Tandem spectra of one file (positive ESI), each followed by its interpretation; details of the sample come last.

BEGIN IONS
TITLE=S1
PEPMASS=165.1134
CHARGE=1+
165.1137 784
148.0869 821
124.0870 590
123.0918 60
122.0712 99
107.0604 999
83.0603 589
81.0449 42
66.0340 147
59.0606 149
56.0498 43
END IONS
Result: Ion formula C8H13N4+; adduct and structure open. (p = 1.00). tR 5.6 min.
Peaks: 56.0498 = C3H6N+ loss of C5H7N3; 59.0606 = C2H7N2+ loss of C6H6N2; 66.0340 = C4H4N+ loss of C4H9N3; 81.0449 = C4H5N2+ loss of C4H8N2; 83.0603 = C4H7N2+ loss of C4H6N2; 107.0604 = C6H7N2+ loss of C2H6N2; 122.0712 = C6H8N3+ loss of C2H5N; 123.0918 = C7H11N2+ loss of CH2N2; 124.0870 = C6H10N3+ loss of C2H3N; 148.0869 = C8H10N3+ loss of NH3; 165.1137 = C8H13N4+ (precursor)

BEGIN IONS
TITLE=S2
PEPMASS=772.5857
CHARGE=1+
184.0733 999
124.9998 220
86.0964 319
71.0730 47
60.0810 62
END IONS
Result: Ion formula C43H83NO8P+; adduct and structure open. Class: Glycerophospholipids. (p = 0.99). tR 5.6 min.
Peaks: 60.0810 = C3H10N+; 86.0964 = C5H12N+; 124.9998 = C2H6O4P+; 184.0733 = C5H15NO4P+

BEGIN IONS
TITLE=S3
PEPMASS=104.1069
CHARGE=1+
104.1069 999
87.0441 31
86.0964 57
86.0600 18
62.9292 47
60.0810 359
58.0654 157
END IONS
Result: Ion formula C5H14NO+; adduct and structure open. (p = 1.00). tR 5.7 min.
Peaks: 58.0654 = C3H8N+ loss of C2H6O; 60.0810 = C3H10N+ loss of C2H4O; 86.0964 = C5H12N+ loss of H2O; 104.1069 = C5H14NO+ (precursor)

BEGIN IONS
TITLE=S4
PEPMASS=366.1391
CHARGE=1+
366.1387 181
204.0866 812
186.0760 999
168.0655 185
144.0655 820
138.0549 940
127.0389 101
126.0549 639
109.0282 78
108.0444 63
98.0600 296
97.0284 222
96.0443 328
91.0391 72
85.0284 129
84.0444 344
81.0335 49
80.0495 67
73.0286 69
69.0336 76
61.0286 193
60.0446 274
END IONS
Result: Ion formula C14H24NO10+; adduct and structure open. (p = 1.00). tR 5.7 min.
Peaks: 60.0446 = C2H6NO+; 61.0286 = C2H5O2+; 69.0336 = C4H5O+; 73.0286 = C3H5O2+; 80.0495 = C5H6N+; 81.0335 = C5H5O+; 84.0444 = C4H6NO+; 85.0284 = C4H5O2+; 91.0391 = C3H7O3+; 96.0443 = C5H6NO+; 97.0284 = C5H5O2+; 98.0600 = C5H8NO+; 108.0444 = C6H6NO+; 109.0282 = C6H5O2+; 126.0549 = C6H8NO2+; 127.0389 = C6H7O3+; 138.0549 = C7H8NO2+; 144.0655 = C6H10NO3+; 168.0655 = C8H10NO3+ loss of C6H14O7; 186.0760 = C8H12NO4+ loss of C6H12O6; 204.0866 = C8H14NO5+ loss of C6H10O5; 366.1387 = C14H24NO10+ (precursor)

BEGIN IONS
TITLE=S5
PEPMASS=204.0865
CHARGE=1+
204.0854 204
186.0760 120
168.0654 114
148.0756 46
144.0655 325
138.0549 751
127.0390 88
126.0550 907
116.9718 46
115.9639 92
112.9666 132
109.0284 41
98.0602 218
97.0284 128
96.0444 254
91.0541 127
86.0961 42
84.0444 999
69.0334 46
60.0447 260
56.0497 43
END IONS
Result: Ion formula C8H14NO5+; adduct and structure open. (p = 1.00). tR 5.7 min.
Peaks: 56.0497 = C3H6N+ loss of C5H8O5; 60.0447 = C2H6NO+ loss of C6H8O4; 69.0334 = C4H5O+ loss of C4H9NO4; 84.0444 = C4H6NO+ loss of C4H8O4; 86.0961 = C5H12N+ loss of C3H2O5; 91.0541 = C7H7+ loss of CH7NO5; 96.0444 = C5H6NO+ loss of C3H8O4; 97.0284 = C5H5O2+ loss of C3H9NO3; 98.0602 = C5H8NO+ loss of C3H6O4; 109.0284 = C6H5O2+ loss of C2H9NO3; 126.0550 = C6H8NO2+ loss of C2H6O3; 127.0390 = C6H7O3+ loss of C2H7NO2; 138.0549 = C7H8NO2+ loss of CH6O3; 144.0655 = C6H10NO3+ loss of C2H4O2; 168.0654 = C8H10NO3+ loss of 2 H2O; 186.0760 = C8H12NO4+ loss of H2O; 204.0854 = C8H14NO5+ (precursor)

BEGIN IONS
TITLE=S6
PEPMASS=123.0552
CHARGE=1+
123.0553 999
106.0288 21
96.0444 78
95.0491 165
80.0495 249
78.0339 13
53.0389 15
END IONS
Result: Formula C6H6N2O, ion [M+H]+. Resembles Nicotinamide (N=C(O)c1cccnc1) but not peak for peak; possibly an isomer. The spectrum does not separate it from Isonicotinamide (NC(=O)c1ccncc1). tR 5.7 min.
Peaks: 53.0389 = C4H5+ loss of C2H2N2O; 78.0339 = C5H4N+ loss of CH3NO; 80.0495 = C5H6N+ loss of HNCO; 96.0444 = C5H6NO+ loss of HCN; 106.0288 = C6H4NO+ loss of NH3; 123.0553 = C6H7N2O+ (precursor)

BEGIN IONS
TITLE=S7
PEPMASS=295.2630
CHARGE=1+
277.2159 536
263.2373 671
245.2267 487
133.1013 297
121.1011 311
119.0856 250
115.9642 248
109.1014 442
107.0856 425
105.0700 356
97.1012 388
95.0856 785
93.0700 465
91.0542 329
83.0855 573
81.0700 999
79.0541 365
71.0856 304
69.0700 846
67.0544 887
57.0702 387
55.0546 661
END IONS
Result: Ion formula C19H35O2+; adduct and structure open. (p = 1.00). tR 5.8 min.
Peaks: 55.0546 = C4H7+; 57.0702 = C4H9+; 67.0544 = C5H7+; 69.0700 = C5H9+; 71.0856 = C5H11+; 79.0541 = C6H7+; 81.0700 = C6H9+; 83.0855 = C6H11+; 91.0542 = C7H7+; 93.0700 = C7H9+; 95.0856 = C7H11+; 97.1012 = C7H13+ loss of C12H22O2; 105.0700 = C8H9+ loss of C11H26O2; 107.0856 = C8H11+ loss of C11H24O2; 109.1014 = C8H13+ loss of C11H22O2; 119.0856 = C9H11+ loss of C10H24O2; 121.1011 = C9H13+ loss of C10H22O2; 133.1013 = C10H13+ loss of C9H22O2; 245.2267 = C18H29+ loss of CH6O2; 263.2373 = C18H31O+ loss of CH4O

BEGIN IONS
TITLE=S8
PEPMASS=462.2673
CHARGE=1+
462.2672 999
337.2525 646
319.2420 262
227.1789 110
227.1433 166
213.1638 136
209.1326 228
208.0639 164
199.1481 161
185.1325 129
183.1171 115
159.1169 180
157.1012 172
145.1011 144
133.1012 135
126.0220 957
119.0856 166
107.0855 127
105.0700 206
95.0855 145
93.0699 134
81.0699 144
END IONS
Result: Level 3: related to the [M+H-2H2O]+ ion of Taurocholic acid, CC(CCC(=O)NCCS(=O)(=O)O)C1CCC2C3C(O)CC4CC(O)CCC4(C)C3CC(O)C12C, with -H2O (-18.0106 Da). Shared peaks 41, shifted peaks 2. That gives C26H40NO4S+. The formula is firmer than the structure. tR 5.8 min.
Peaks: 81.0699 = C6H9+; 93.0699 = C7H9+; 95.0855 = C7H11+; 105.0700 = C8H9+; 107.0855 = C8H11+; 119.0856 = C9H11+; 126.0220 = C2H8NO3S+; 133.1012 = C10H13+; 145.1011 = C11H13+; 157.1012 = C12H13+; 159.1169 = C12H15+; 183.1171 = C14H15+; 185.1325 = C14H17+; 199.1481 = C15H19+; 208.0639 = C7H14NO4S+; 209.1326 = C16H17+; 213.1638 = C16H21+; 227.1789 = C17H23+; 319.2420 = C24H31+ loss of C2H9NO4S; 337.2525 = C24H33O+ loss of C2H7NO3S; 462.2672 = C26H40NO4S+ (precursor)

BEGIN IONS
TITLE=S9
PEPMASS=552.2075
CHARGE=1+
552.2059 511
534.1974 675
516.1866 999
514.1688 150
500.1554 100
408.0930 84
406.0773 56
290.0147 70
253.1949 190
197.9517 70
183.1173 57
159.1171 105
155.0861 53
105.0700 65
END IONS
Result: Level 4: C26H34NO12+. tR 5.9 min.
Peaks: 105.0700 = C8H9+; 155.0861 = C12H11+; 159.1171 = C12H15+; 183.1173 = C14H15+; 197.9517 = C2NO10+; 253.1949 = C19H25+; 290.0147 = C9H8NO10+; 406.0773 = C18H16NO10+ loss of C8H18O2; 408.0930 = C18H18NO10+ loss of C8H16O2; 500.1554 = C25H26NO10+ loss of CH8O2; 516.1866 = C26H30NO10+ loss of 2 H2O; 534.1974 = C26H32NO11+ loss of H2O; 552.2059 = C26H34NO12+ (precursor)

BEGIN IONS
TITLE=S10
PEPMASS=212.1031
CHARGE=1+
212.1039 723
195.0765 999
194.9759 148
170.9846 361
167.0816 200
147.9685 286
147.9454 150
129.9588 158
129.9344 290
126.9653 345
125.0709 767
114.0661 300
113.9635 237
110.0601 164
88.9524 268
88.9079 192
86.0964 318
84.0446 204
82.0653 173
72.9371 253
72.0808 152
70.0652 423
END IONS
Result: Ion formula C9H14N3O3+; adduct and structure open. (p = 0.93). tR 6.1 min.
Peaks: 70.0652 = C4H8N+ loss of C5H6N2O3; 72.0808 = C4H10N+ loss of C5H4N2O3; 82.0653 = C5H8N+ loss of C4H6N2O3; 84.0446 = C4H6NO+ loss of C5H8N2O2; 86.0964 = C5H12N+ loss of C4H2N2O3; 110.0601 = C6H8NO+ loss of C3H6N2O2; 114.0661 = C4H8N3O+ loss of C5H6O2; 125.0709 = C6H9N2O+ loss of C3H5NO2; 167.0816 = C8H11N2O2+ loss of CH3NO; 195.0765 = C9H11N2O3+ loss of NH3; 212.1039 = C9H14N3O3+ (precursor)

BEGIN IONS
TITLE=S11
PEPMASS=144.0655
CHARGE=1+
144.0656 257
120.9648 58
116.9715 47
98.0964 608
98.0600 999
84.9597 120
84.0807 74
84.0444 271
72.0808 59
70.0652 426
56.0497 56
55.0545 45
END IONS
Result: Ion formula C6H10NO3+; adduct and structure open. May be an in-source fragment. (p = 0.99). tR 6.3 min.
Peaks: 55.0545 = C4H7+ loss of C2H3NO3; 56.0497 = C3H6N+ loss of C3H4O3; 70.0652 = C4H8N+ loss of C2H2O3; 72.0808 = C4H10N+ loss of C2O3; 84.0444 = C4H6NO+ loss of C2H4O2; 98.0600 = C5H8NO+ loss of CH2O2; 144.0656 = C6H10NO3+ (precursor)

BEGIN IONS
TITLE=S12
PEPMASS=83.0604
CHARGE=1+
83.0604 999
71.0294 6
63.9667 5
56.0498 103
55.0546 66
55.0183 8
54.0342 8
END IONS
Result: Likely formula C4H6N2 ([M+H]+, ion C4H7N2+). (p = 0.91). tR 6.5 min.
Chance of each structure for C4H6N2 [M+H]+: Fomepizole, Cc1cn[nH]c1 0.17; 4-methylimidazole, Cc1cnc[nH]1 0.04; not listed 0.79
Peaks: 54.0342 = C3H4N+ loss of CH3N; 56.0498 = C3H6N+ loss of HCN; 83.0604 = C4H7N2+ (precursor)

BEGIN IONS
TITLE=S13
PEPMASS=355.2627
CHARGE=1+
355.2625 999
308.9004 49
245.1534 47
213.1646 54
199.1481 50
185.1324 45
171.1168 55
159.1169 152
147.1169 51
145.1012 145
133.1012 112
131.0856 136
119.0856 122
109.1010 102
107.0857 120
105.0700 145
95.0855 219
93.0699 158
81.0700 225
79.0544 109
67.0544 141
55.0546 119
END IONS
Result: Formula only (level 4): ion C24H35O2+; adduct uncertain. tR 6.8 min.
Peaks: 55.0546 = C4H7+; 67.0544 = C5H7+; 79.0544 = C6H7+; 81.0700 = C6H9+; 93.0699 = C7H9+; 95.0855 = C7H11+; 105.0700 = C8H9+; 107.0857 = C8H11+; 109.1010 = C8H13+; 119.0856 = C9H11+; 131.0856 = C10H11+; 133.1012 = C10H13+; 145.1012 = C11H13+; 147.1169 = C11H15+; 159.1169 = C12H15+ loss of C12H20O2; 171.1168 = C13H15+ loss of C11H20O2; 185.1324 = C14H17+ loss of C10H18O2; 199.1481 = C15H19+ loss of C9H16O2; 213.1646 = C16H21+ loss of C8H14O2; 245.1534 = C16H21O2+ loss of C8H14; 355.2625 = C24H35O2+ (precursor)

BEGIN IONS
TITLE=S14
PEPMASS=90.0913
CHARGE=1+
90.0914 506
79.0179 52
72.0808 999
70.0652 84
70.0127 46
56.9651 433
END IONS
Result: Likely formula C4H11NO ([M+H]+, ion C4H12NO+). (p = 1.00). tR 6.8 min.
Chance of each structure for C4H11NO [M+H]+: Dimethylethanolamine, CN(C)CCO 0.50; not listed 0.50
Peaks: 72.0808 = C4H10N+ loss of H2O; 90.0914 = C4H12NO+ (precursor)

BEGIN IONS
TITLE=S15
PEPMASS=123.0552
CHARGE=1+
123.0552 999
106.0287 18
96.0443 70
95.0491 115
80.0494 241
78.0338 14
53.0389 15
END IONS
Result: Putatively Nicotinamide (C6H6N2O, [M+H]+): N=C(O)c1cccnc1. tR 7.0 min.
Peaks: 53.0389 = C4H5+ loss of C2H2N2O; 78.0338 = C5H4N+ loss of CH3NO; 80.0494 = C5H6N+ loss of HNCO; 96.0443 = C5H6NO+ loss of HCN; 106.0287 = C6H4NO+ loss of NH3; 123.0552 = C6H7N2O+ (precursor)

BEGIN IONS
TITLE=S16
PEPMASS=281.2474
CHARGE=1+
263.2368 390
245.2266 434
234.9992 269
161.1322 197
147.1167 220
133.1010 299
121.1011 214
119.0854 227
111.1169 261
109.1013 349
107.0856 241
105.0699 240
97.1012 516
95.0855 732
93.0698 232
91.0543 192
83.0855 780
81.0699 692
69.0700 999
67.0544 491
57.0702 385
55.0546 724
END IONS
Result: Ion formula C18H33O2+; adduct and structure open. (p = 1.00). tR 7.1 min.
Peaks: 55.0546 = C4H7+; 57.0702 = C4H9+; 67.0544 = C5H7+; 69.0700 = C5H9+; 81.0699 = C6H9+; 83.0855 = C6H11+ loss of C12H22O2; 91.0543 = C7H7+ loss of C11H26O2; 93.0698 = C7H9+ loss of C11H24O2; 95.0855 = C7H11+ loss of C11H22O2; 97.1012 = C7H13+ loss of C11H20O2; 105.0699 = C8H9+ loss of C10H24O2; 107.0856 = C8H11+ loss of C10H22O2; 109.1013 = C8H13+ loss of C10H20O2; 111.1169 = C8H15+ loss of C10H18O2; 119.0854 = C9H11+ loss of C9H22O2; 121.1011 = C9H13+ loss of C9H20O2; 133.1010 = C10H13+ loss of C8H20O2; 147.1167 = C11H15+ loss of C7H18O2; 245.2266 = C18H29+ loss of 2 H2O; 263.2368 = C18H31O+ loss of H2O

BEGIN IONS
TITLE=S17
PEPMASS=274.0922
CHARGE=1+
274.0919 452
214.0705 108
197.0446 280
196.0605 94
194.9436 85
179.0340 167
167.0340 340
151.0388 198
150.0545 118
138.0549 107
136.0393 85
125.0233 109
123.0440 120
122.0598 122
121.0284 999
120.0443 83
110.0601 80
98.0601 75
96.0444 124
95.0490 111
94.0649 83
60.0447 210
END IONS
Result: Ion formula C11H16NO7+; adduct and structure open. (p = 1.00). tR 7.2 min.
Peaks: 60.0447 = C2H6NO+; 94.0649 = C6H8N+ loss of C5H8O7; 95.0490 = C6H7O+ loss of C5H9NO6; 96.0444 = C5H6NO+ loss of C6H10O6; 98.0601 = C5H8NO+ loss of C6H8O6; 110.0601 = C6H8NO+ loss of C5H8O6; 120.0443 = C7H6NO+ loss of C4H10O6; 121.0284 = C7H5O2+ loss of C4H11NO5; 122.0598 = C7H8NO+ loss of C4H8O6; 123.0440 = C7H7O2+ loss of C4H9NO5; 125.0233 = C6H5O3+ loss of C5H11NO4; 136.0393 = C7H6NO2+ loss of C4H10O5; 138.0549 = C7H8NO2+ loss of C4H8O5; 150.0545 = C8H8NO2+ loss of C3H8O5; 151.0388 = C8H7O3+ loss of C3H9NO4; 167.0340 = C8H7O4+ loss of C3H9NO3; 179.0340 = C9H7O4+ loss of C2H9NO3; 196.0605 = C9H10NO4+ loss of C2H6O3; 197.0446 = C9H9O5+ loss of C2H7NO2; 214.0705 = C9H12NO5+ loss of C2H4O2; 274.0919 = C11H16NO7+ (precursor)

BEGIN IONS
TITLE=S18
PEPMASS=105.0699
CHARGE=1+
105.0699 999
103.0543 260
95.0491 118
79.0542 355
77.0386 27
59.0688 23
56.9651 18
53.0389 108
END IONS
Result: Ion formula C8H9+; adduct and structure open. May be an in-source fragment. (p = 1.00). tR 7.3 min.
Peaks: 53.0389 = C4H5+ loss of C4H4; 77.0386 = C6H5+ loss of C2H4; 79.0542 = C6H7+ loss of C2H2; 105.0699 = C8H9+ (precursor)

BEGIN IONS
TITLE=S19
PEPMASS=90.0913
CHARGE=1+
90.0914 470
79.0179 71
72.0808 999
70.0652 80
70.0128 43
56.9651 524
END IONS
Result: Likely formula C4H11NO ([M+H]+, ion C4H12NO+). (p = 1.00). tR 7.4 min.
Chance of each structure for C4H11NO [M+H]+: Dimethylethanolamine, CN(C)CCO 0.50; not listed 0.50
Peaks: 72.0808 = C4H10N+ loss of H2O; 90.0914 = C4H12NO+ (precursor)

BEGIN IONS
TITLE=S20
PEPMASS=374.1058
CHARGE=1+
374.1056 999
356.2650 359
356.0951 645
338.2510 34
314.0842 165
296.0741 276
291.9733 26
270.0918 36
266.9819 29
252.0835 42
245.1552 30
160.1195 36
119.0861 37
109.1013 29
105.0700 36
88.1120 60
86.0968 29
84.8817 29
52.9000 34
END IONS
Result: Likely formula C13H21NO10 ([M+Na]+, ion C13H21NNaO10+). (p = 0.94). tR 7.4 min.
Chance of each structure for C13H21NO10 [M+Na]+: N-Acetyl-9-O-acetylneuraminic acid, CC(=O)NC1C(O)CC(O)(C(=O)O)OC1C(O)C(O)COC(C)=O 0.12; CC(=O)NC1C(OC(C)=O)CC(O)(C(=O)O)OC1C(O)C(O)CO 0.12; 7-O-Acetyl-N-acetylneuraminic acid, CC(=O)NC1C(O)CC(O)(C(=O)O)OC1C(OC(C)=O)C(O)CO 0.08; CC(=O)N(C(C)=O)C1C(O)CC(O)(C(=O)O)OC1C(O)C(O)CO 0.04; CC(=O)NC1C(O)CC(O)(C(=O)O)OC1C(O)C(CO)OC(C)=O 0.03; not listed 0.61
Peaks: 86.0968 = C5H12N+; 88.1120 = C5H14N+; 105.0700 = C8H9+; 109.1013 = C8H13+; 119.0861 = C9H11+; 252.0835 = C10H15NNaO5+ loss of C3H6O5; 296.0741 = C11H15NNaO7+ loss of C2H6O3; 314.0842 = C11H17NNaO8+ loss of C2H4O2; 356.0951 = C13H19NNaO9+ loss of H2O; 374.1056 = C13H21NNaO10+ (precursor)

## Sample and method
Source: Mus musculus
Mass spectrometer: Q Exactive
Preparation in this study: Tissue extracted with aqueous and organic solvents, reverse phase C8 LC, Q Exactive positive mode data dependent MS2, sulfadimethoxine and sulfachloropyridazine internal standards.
Time: 12 days post infection
Health: healthy
Distance from anus: 10 cm
Treatment: uninfected control
Method: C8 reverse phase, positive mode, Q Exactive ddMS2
Material: small intestine tissue
Setting: ileum
Data set: Mice GIMap Small-Intestine Positive
